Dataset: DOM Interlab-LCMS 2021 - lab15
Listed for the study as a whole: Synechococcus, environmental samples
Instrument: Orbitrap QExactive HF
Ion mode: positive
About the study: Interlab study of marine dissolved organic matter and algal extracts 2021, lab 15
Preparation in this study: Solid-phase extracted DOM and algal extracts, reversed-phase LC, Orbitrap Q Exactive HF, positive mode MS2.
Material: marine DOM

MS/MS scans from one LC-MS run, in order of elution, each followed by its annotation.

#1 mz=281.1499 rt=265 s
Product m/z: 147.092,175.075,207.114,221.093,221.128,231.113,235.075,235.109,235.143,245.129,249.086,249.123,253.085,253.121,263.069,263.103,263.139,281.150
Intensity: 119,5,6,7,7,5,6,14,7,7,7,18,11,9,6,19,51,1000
annotation: C9H11N2+ loss of C5H10O4,C11H11O2+ loss of C3H10N2O2,C11H15N2O2+ loss of C3H6O2,C11H13N2O3+ loss of C3H8O,C12H17N2O2+ loss of C2H4O2,C13H15N2O2+ loss of CH6O2,-,C12H15N2O3+ loss of C2H6O,-,C14H17N2O2+ loss of 2 H2O,-,C13H17N2O3+ loss of CH4O,-,-,-,-,C14H19N2O3+ loss of H2O,C14H21N2O4+ precursor
Interpretation: Best ion formula, uncertain: C14H21N2O4+.

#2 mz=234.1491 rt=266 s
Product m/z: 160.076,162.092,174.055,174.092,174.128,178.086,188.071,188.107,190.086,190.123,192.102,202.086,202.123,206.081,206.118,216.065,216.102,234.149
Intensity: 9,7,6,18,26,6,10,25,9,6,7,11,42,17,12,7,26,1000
annotation: C10H10NO+ loss of C4H10O,C10H12NO+ loss of C4H8O,-,C11H12NO+ loss of C3H8O,C12H16N+ loss of C2H4O2,C10H12NO2+ loss of C4H8,-,C12H14NO+ loss of C2H6O,C11H12NO2+ loss of C3H8,C12H16NO+ loss of C2H4O,C11H14NO2+ loss of C3H6,-,C13H16NO+ loss of CH4O,-,C12H16NO2+ loss of C2H4,-,-,C14H20NO2+ precursor
Interpretation: Composition C14H20NO2+; not identified further.

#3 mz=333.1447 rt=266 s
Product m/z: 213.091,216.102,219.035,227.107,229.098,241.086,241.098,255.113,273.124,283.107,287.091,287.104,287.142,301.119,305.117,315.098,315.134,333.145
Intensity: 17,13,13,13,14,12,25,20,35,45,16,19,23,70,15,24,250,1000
annotation: C14H13O2+ loss of C3H8N2O3,C13H14NO2+ loss of C4H7NO3,-,C15H15O2+ loss of C2H6N2O3,C13H13N2O2+ loss of C4H8O3,-,C14H13N2O2+ loss of C3H8O3,C15H15N2O2+ loss of C2H6O3,C15H17N2O3+ loss of C2H4O2,-,-,C15H15N2O4+ loss of C2H6O,-,C16H17N2O4+ loss of CH4O,-,-,C17H19N2O4+ loss of H2O,C17H21N2O5+ precursor
Interpretation: Composition C17H21N2O5+; not identified further.

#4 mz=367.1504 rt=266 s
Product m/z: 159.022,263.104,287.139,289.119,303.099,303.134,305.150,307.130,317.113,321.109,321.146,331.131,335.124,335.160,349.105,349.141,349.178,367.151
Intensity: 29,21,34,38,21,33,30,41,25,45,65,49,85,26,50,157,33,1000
annotation: -,C13H15N2O4+ loss of C4H8O3,C16H19N2O3+ loss of CH4O4,C15H17N2O4+ loss of C2H6O3,C15H15N2O5+ loss of C2H8O2,C16H19N2O4+ loss of CH2O2 + H2O,C16H21N2O4+ loss of CH2O3,C15H19N2O5+ loss of C2H4O2,C16H17N2O5+ loss of CH6O2,C15H17N2O6+ loss of C2H6O,C16H21N2O5+ loss of CH2O2,C17H19N2O5+ loss of 2 H2O,C16H19N2O6+ loss of CH4O,-,-,C17H21N2O6+ loss of H2O,-,C17H23N2O7+ precursor
Interpretation: C17H23N2O7+ fits the precursor and fragments; [M+H]+ of C17H22N2O7. Structure not assigned.

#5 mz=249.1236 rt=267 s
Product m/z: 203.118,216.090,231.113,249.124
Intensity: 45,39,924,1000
annotation: C12H15N2O+ loss of CH2O2,-,C13H15N2O2+ loss of H2O,C13H17N2O3+ precursor
Interpretation: Composition C13H17N2O3+; not identified further.

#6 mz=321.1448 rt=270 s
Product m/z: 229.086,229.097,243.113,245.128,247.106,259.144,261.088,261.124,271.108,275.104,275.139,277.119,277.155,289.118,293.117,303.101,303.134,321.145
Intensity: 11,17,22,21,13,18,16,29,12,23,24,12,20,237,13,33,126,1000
annotation: C14H13O3+ loss of C2H8N2O2,C13H13N2O2+ loss of C3H8O3,C14H15N2O2+ loss of C2H6O3,-,-,-,C13H13N2O4+ loss of C3H8O,C14H17N2O3+ loss of C2H4O2,-,C14H15N2O4+ loss of C2H6O,C15H19N2O3+ loss of CH2O2,C14H17N2O4+ loss of C2H4O,C15H21N2O3+ loss of CO2,C15H17N2O4+ loss of CH4O,-,-,C16H19N2O4+ loss of H2O,C16H21N2O5+ precursor
Interpretation: Composition C16H21N2O5+; not identified further.

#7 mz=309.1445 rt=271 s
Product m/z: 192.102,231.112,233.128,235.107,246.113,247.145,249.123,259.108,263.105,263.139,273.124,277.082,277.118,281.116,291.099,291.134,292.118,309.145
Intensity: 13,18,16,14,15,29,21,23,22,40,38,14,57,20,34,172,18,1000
annotation: C11H14NO2+ loss of C4H7NO3,-,C13H17N2O2+ loss of C2H4O3,-,C14H16NO3+ loss of CH5NO2,C14H19N2O2+ loss of CH2O3,-,C14H15N2O3+ loss of CH6O2,-,C14H19N2O3+ loss of CH2O2,C15H17N2O3+ loss of 2 H2O,-,C14H17N2O4+ loss of CH4O,-,-,C15H19N2O4+ loss of H2O,C15H18NO5+ loss of NH3,C15H21N2O5+ precursor
Interpretation: Composition C15H21N2O5+; not identified further.

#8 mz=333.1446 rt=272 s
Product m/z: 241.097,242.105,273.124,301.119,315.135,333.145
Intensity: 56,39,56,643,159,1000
annotation: C14H13N2O2+ loss of C3H8O3,-,C15H17N2O3+ loss of C2H4O2,C16H17N2O4+ loss of CH4O,C17H19N2O4+ loss of H2O,C17H21N2O5+ precursor
Interpretation: Composition C17H21N2O5+; not identified further.

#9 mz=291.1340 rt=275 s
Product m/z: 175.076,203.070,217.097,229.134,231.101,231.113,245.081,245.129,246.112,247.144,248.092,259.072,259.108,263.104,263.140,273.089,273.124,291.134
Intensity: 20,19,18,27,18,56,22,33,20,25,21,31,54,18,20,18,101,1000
annotation: C11H11O2+ loss of C4H8N2O2,C12H11O3+ loss of C3H8N2O,C12H13N2O2+ loss of C3H6O2,C14H17N2O+ loss of CH2O3,-,C13H15N2O2+ loss of C2H4O2,-,C14H17N2O2+ loss of CH2O2,C14H16NO3+ loss of CH3NO,C14H19N2O2+ loss of CO2,C13H14NO4+ loss of C2H5N,-,C14H15N2O3+ loss of CH4O,C13H15N2O4+ loss of C2H4,C14H19N2O3+ loss of CO,-,C15H17N2O3+ loss of H2O,C15H19N2O4+ precursor
Interpretation: Composition C15H19N2O4+; not identified further.

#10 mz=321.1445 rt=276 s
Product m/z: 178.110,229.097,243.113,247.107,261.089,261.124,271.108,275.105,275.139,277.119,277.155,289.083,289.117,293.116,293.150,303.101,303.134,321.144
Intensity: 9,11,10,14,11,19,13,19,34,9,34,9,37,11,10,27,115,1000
annotation: -,C13H13N2O2+ loss of C3H8O3,C14H15N2O2+ loss of C2H6O3,-,C13H13N2O4+ loss of C3H8O,C14H17N2O3+ loss of C2H4O2,C15H15N2O3+ loss of CH6O2,C14H15N2O4+ loss of C2H6O,C15H19N2O3+ loss of CH2O2,C14H17N2O4+ loss of C2H4O,C15H21N2O3+ loss of CO2,-,-,-,C15H21N2O4+ loss of CO,-,C16H19N2O4+ loss of H2O,C16H21N2O5+ precursor
Interpretation: Composition C16H21N2O5+; not identified further.

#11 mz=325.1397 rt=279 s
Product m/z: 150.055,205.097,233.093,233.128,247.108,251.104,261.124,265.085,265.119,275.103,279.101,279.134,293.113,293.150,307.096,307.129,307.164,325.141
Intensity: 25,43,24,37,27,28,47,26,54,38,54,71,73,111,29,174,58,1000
annotation: C8H8NO2+ loss of C7H13NO4,C11H13N2O2+ loss of C4H8O4,C12H13N2O3+ loss of C3H8O3,C13H17N2O2+ loss of C2H4O4,C13H15N2O3+ loss of C2H6O3,C12H15N2O4+ loss of C3H6O2,C14H17N2O3+ loss of CH2O2 + H2O,-,C13H17N2O4+ loss of C2H4O2,C14H15N2O4+ loss of CH6O2,-,C14H19N2O4+ loss of CH2O2,C14H17N2O5+ loss of CH4O,-,-,C15H19N2O5+ loss of H2O,-,C15H21N2O6+ precursor
Interpretation: Likely formula C15H20N2O6 ([M+H]+, ion C15H21N2O6+).

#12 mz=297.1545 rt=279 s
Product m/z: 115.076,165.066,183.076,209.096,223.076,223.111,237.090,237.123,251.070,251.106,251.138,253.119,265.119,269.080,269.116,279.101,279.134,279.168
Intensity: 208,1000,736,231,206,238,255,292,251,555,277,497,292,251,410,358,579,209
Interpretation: No confident match or formula.

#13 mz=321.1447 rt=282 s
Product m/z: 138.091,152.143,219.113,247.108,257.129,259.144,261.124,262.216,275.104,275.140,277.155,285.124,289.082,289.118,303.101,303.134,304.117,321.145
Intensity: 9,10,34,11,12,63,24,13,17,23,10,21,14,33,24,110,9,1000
annotation: C8H12NO+ loss of C8H9NO4,C10H18N+ loss of C6H3NO5,C12H15N2O2+ loss of C4H6O3,C13H15N2O3+ loss of C3H6O2,C15H17N2O2+ loss of CH2O2 + H2O,C15H19N2O2+ loss of CH2O3,C14H17N2O3+ loss of C2H4O2,-,C14H15N2O4+ loss of C2H6O,C15H19N2O3+ loss of CH2O2,C15H21N2O3+ loss of CO2,C16H17N2O3+ loss of 2 H2O,-,C15H17N2O4+ loss of CH4O,-,C16H19N2O4+ loss of H2O,-,C16H21N2O5+ precursor
Interpretation: Composition C16H21N2O5+; not identified further.

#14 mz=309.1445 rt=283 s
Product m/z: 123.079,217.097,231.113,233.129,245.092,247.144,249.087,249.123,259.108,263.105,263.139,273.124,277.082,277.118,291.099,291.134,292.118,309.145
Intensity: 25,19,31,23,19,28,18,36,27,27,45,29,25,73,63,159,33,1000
annotation: -,C12H13N2O2+ loss of C3H8O3,-,C13H17N2O2+ loss of C2H4O3,C13H13N2O3+ loss of C2H8O2,C14H19N2O2+ loss of CH2O3,C12H13N2O4+ loss of C3H8O,C13H17N2O3+ loss of C2H4O2,C14H15N2O3+ loss of CH6O2,-,-,C15H17N2O3+ loss of 2 H2O,-,C14H17N2O4+ loss of CH4O,-,C15H19N2O4+ loss of H2O,C15H18NO5+ loss of NH3,C15H21N2O5+ precursor
Interpretation: Composition C15H21N2O5+; not identified further.

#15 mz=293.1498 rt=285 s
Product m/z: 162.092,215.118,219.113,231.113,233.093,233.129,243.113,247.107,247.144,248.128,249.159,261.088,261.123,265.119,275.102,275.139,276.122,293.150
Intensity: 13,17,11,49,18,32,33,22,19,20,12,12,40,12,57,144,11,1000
annotation: C10H12NO+ loss of C5H9NO3,C13H15N2O+ loss of C2H6O3,C12H15N2O2+ loss of C3H6O2,C13H15N2O2+ loss of C2H6O2,C12H13N2O3+ loss of C3H8O,C13H17N2O2+ loss of C2H4O2,C14H15N2O2+ loss of CH6O2,-,-,C14H18NO3+ loss of CH3NO,-,-,-,C13H17N2O4+ loss of C2H4,-,C15H19N2O3+ loss of H2O,-,C15H21N2O4+ precursor
Interpretation: Composition C15H21N2O4+; not identified further.

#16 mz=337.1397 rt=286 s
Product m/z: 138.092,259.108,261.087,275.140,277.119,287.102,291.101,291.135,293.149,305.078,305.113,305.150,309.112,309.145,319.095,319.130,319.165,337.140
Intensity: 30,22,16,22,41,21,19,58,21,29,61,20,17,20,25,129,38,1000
annotation: C8H12NO+ loss of C8H9NO5,C14H15N2O3+ loss of C2H6O3,C13H13N2O4+ loss of C3H8O2,C15H19N2O3+ loss of CH2O3,C14H17N2O4+ loss of C2H4O2,-,-,C15H19N2O4+ loss of CH2O2,-,-,C15H17N2O5+ loss of CH4O,-,-,C15H21N2O5+ loss of CO,-,C16H19N2O5+ loss of H2O,-,C16H21N2O6+ precursor
Interpretation: Best ion formula, uncertain: C16H21N2O6+.

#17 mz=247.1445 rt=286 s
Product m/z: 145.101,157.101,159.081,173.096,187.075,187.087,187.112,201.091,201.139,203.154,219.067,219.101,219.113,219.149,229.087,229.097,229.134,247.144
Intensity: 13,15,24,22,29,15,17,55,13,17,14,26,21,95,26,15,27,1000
annotation: C11H13+ loss of C3H6N2O2,C12H13+ loss of C2H6N2O2,C11H11O+ loss of C3H8N2O,C12H13O+ loss of C2H6N2O,C12H11O2+ loss of C2H8N2,C11H11N2O+ loss of C3H8O,C13H15O+ loss of CH4N2O,C13H13O2+ loss of CH6N2,C13H17N2+ loss of CH2O2,C13H19N2+ loss of CO2,-,-,C12H15N2O2+ loss of C2H4,C13H19N2O+ loss of CO,-,-,C14H17N2O+ loss of H2O,C14H19N2O2+ precursor
Interpretation: Best ion formula, uncertain: C14H19N2O2+.

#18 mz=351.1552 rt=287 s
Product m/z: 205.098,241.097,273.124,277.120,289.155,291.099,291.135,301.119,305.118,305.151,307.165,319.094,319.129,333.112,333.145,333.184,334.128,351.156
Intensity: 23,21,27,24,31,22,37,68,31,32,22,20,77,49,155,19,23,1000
annotation: C11H13N2O2+ loss of C6H10O4,C14H13N2O2+ loss of C3H10O4,C15H17N2O3+ loss of C2H6O3,C14H17N2O4+ loss of C3H6O2,C16H21N2O3+ loss of CH2O3,C14H15N2O5+ loss of C3H8O,C15H19N2O4+ loss of C2H4O2,C16H17N2O4+ loss of CH6O2,-,C16H21N2O4+ loss of CH2O2,-,-,C16H19N2O5+ loss of CH4O,-,C17H21N2O5+ loss of H2O,-,-,C17H23N2O6+ precursor
Interpretation: Best ion formula, uncertain: C17H23N2O6+.

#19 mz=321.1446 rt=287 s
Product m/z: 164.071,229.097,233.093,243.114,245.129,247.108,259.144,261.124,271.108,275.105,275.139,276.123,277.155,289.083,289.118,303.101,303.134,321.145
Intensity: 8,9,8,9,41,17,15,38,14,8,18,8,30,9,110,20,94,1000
annotation: C9H10NO2+ loss of C7H11NO3,C13H13N2O2+ loss of C3H8O3,C12H13N2O3+ loss of C4H8O2,C14H15N2O2+ loss of C2H6O3,C14H17N2O2+ loss of C2H4O3,C13H15N2O3+ loss of C3H6O2,C15H19N2O2+ loss of CH2O3,C14H17N2O3+ loss of C2H4O2,C15H15N2O3+ loss of CH6O2,C14H15N2O4+ loss of C2H6O,C15H19N2O3+ loss of CH2O2,-,C15H21N2O3+ loss of CO2,-,C15H17N2O4+ loss of CH4O,-,C16H19N2O4+ loss of H2O,C16H21N2O5+ precursor
Interpretation: Composition C16H21N2O5+; not identified further.

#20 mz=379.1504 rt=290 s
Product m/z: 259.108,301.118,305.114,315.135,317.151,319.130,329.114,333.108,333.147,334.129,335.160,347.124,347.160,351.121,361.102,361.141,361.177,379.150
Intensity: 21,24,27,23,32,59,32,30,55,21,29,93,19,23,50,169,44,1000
annotation: C14H15N2O3+ loss of C4H8O4,C16H17N2O4+ loss of C2H6O3,C15H17N2O5+ loss of C3H6O2,C17H19N2O4+ loss of CH2O2 + H2O,C17H21N2O4+ loss of CH2O3,C16H19N2O5+ loss of C2H4O2,C17H17N2O5+ loss of CH6O2,C16H17N2O6+ loss of C2H6O,C17H21N2O5+ loss of CH2O2,C17H20NO6+ loss of CH3NO,C17H23N2O5+ loss of CO2,C17H19N2O6+ loss of CH4O,-,C16H19N2O7+ loss of C2H4,-,C18H21N2O6+ loss of H2O,-,C18H23N2O7+ precursor
Interpretation: Likely formula C18H22N2O7 ([M+H]+, ion C18H23N2O7+).

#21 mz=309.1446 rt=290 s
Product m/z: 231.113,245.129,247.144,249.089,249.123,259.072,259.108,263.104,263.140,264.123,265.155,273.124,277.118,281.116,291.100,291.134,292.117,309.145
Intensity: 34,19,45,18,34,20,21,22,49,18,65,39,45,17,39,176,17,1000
annotation: -,C14H17N2O2+ loss of CH2O2 + H2O,C14H19N2O2+ loss of CH2O3,-,C13H17N2O3+ loss of C2H4O2,-,C14H15N2O3+ loss of CH6O2,C13H15N2O4+ loss of C2H6O,C14H19N2O3+ loss of CH2O2,C14H18NO4+ loss of CH3NO,C14H21N2O3+ loss of CO2,C15H17N2O3+ loss of 2 H2O,-,-,-,C15H19N2O4+ loss of H2O,-,C15H21N2O5+ precursor
Interpretation: Composition C15H21N2O5+; not identified further.

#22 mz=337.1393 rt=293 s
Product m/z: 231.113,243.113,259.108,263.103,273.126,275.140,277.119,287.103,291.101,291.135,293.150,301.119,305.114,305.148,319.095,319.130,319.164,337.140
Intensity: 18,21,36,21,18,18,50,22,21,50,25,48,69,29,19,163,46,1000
annotation: C13H15N2O2+ loss of C3H6O4,C14H15N2O2+ loss of C2H6O4,C14H15N2O3+ loss of C2H6O3,C13H15N2O4+ loss of C3H6O2,-,C15H19N2O3+ loss of CH2O3,C14H17N2O4+ loss of C2H4O2,C15H15N2O4+ loss of CH6O2,-,C15H19N2O4+ loss of CH2O2,C15H21N2O4+ loss of CO2,C16H17N2O4+ loss of 2 H2O,C15H17N2O5+ loss of CH4O,-,-,C16H19N2O5+ loss of H2O,-,C16H21N2O6+ precursor
Interpretation: Best ion formula, uncertain: C16H21N2O6+.

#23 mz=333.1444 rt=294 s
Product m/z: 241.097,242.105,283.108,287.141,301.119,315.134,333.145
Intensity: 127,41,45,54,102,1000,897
annotation: C14H13N2O2+ loss of C3H8O3,-,C16H15N2O3+ loss of CH6O2,C16H19N2O3+ loss of CH2O2,C16H17N2O4+ loss of CH4O,C17H19N2O4+ loss of H2O,C17H21N2O5+ precursor
Interpretation: Composition C17H21N2O5+; not identified further.

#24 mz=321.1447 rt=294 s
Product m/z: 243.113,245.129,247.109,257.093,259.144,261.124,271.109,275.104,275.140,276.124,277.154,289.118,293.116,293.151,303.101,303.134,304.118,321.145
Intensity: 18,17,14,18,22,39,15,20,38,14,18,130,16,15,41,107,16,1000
annotation: C14H15N2O2+ loss of C2H6O3,C14H17N2O2+ loss of C2H4O3,C13H15N2O3+ loss of C3H6O2,C14H13N2O3+ loss of C2H8O2,C15H19N2O2+ loss of CH2O3,C14H17N2O3+ loss of C2H4O2,C15H15N2O3+ loss of CH6O2,C14H15N2O4+ loss of C2H6O,C15H19N2O3+ loss of CH2O2,C15H18NO4+ loss of CH3NO,-,C15H17N2O4+ loss of CH4O,-,C15H21N2O4+ loss of CO,-,C16H19N2O4+ loss of H2O,-,C16H21N2O5+ precursor
Interpretation: Composition C16H21N2O5+; not identified further.

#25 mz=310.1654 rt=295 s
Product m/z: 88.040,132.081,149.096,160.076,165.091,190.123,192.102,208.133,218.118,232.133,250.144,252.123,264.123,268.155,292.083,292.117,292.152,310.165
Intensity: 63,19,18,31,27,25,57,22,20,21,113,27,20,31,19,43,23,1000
annotation: C3H6NO2+,C9H10N+ loss of C7H14O5,C10H13O+ loss of C6H11NO4,C10H10NO+ loss of C6H14O4,C10H13O2+ loss of C6H11NO3,C12H16NO+ loss of C4H8O4,C11H14NO2+ loss of C5H10O3,C12H18NO2+ loss of C4H6O3,C13H16NO2+ loss of C3H8O3,C14H18NO2+ loss of C2H6O3,C14H20NO3+ loss of C2H4O2,C13H18NO4+ loss of C3H6O,C14H18NO4+ loss of C2H6O,C14H22NO4+ loss of C2H2O,-,-,-,C16H24NO5+ precursor
Interpretation: Composition C16H24NO5+; not identified further.

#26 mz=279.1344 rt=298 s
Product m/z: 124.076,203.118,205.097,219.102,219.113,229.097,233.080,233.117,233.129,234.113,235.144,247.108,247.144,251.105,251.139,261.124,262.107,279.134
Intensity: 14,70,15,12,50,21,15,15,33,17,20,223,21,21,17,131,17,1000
annotation: C7H10NO+ loss of C7H9NO3,C12H15N2O+ loss of C2H4O3,C11H13N2O2+ loss of C3H6O2,C13H15O3+ loss of CH4N2O,C12H15N2O2+ loss of C2H4O2,C13H13N2O2+ loss of CH6O2,-,-,C13H17N2O2+ loss of CH2O2,C13H16NO3+ loss of CH3NO,-,C13H15N2O3+ loss of CH4O,-,-,C13H19N2O3+ loss of CO,C14H17N2O3+ loss of H2O,C14H16NO4+ loss of NH3,C14H19N2O4+ precursor
Interpretation: Best ion formula, uncertain: C14H19N2O4+.

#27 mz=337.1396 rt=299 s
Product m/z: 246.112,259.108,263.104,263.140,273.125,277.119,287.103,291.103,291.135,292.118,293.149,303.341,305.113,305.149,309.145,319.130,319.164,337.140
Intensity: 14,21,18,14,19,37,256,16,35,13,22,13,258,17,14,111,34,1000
annotation: -,C14H15N2O3+ loss of C2H6O3,C13H15N2O4+ loss of C3H6O2,C14H19N2O3+ loss of C2H2O3,C15H17N2O3+ loss of CH2O2 + H2O,C14H17N2O4+ loss of C2H4O2,C15H15N2O4+ loss of CH6O2,-,C15H19N2O4+ loss of CH2O2,C15H18NO5+ loss of CH3NO,-,-,C15H17N2O5+ loss of CH4O,-,C15H21N2O5+ loss of CO,C16H19N2O5+ loss of H2O,-,C16H21N2O6+ precursor
Interpretation: Best ion formula, uncertain: C16H21N2O6+.

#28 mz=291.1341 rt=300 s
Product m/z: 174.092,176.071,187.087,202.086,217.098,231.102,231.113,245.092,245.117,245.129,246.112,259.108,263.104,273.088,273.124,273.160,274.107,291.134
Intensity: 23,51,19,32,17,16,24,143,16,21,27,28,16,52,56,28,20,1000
annotation: C11H12NO+ loss of C4H7NO3,C10H10NO2+ loss of C5H9NO2,C11H11N2O+ loss of C4H8O3,C12H12NO2+ loss of C3H7NO2,C12H13N2O2+ loss of C3H6O2,C14H15O3+ loss of CH4N2O,C13H15N2O2+ loss of C2H4O2,C13H13N2O3+ loss of C2H6O,-,C14H17N2O2+ loss of CH2O2,C14H16NO3+ loss of CH3NO,C14H15N2O3+ loss of CH4O,C13H15N2O4+ loss of C2H4,-,C15H17N2O3+ loss of H2O,-,-,C15H19N2O4+ precursor
Interpretation: Composition C15H19N2O4+; not identified further.

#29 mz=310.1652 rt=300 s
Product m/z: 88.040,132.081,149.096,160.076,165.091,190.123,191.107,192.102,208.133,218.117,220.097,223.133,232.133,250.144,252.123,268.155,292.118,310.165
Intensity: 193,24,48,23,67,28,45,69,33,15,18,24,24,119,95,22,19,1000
annotation: C3H6NO2+,C9H10N+ loss of C7H14O5,C10H13O+ loss of C6H11NO4,C10H10NO+ loss of C6H14O4,C10H13O2+ loss of C6H11NO3,C12H16NO+ loss of C4H8O4,C12H15O2+ loss of C4H9NO3,C11H14NO2+ loss of C5H10O3,C12H18NO2+ loss of C4H6O3,C13H16NO2+ loss of C3H8O3,C12H14NO3+ loss of C4H10O2,C13H19O3+ loss of C3H5NO2,C14H18NO2+ loss of C2H6O3,C14H20NO3+ loss of C2H4O2,C13H18NO4+ loss of C3H6O,C14H22NO4+ loss of C2H2O,-,C16H24NO5+ precursor
Interpretation: Composition C16H24NO5+; not identified further.
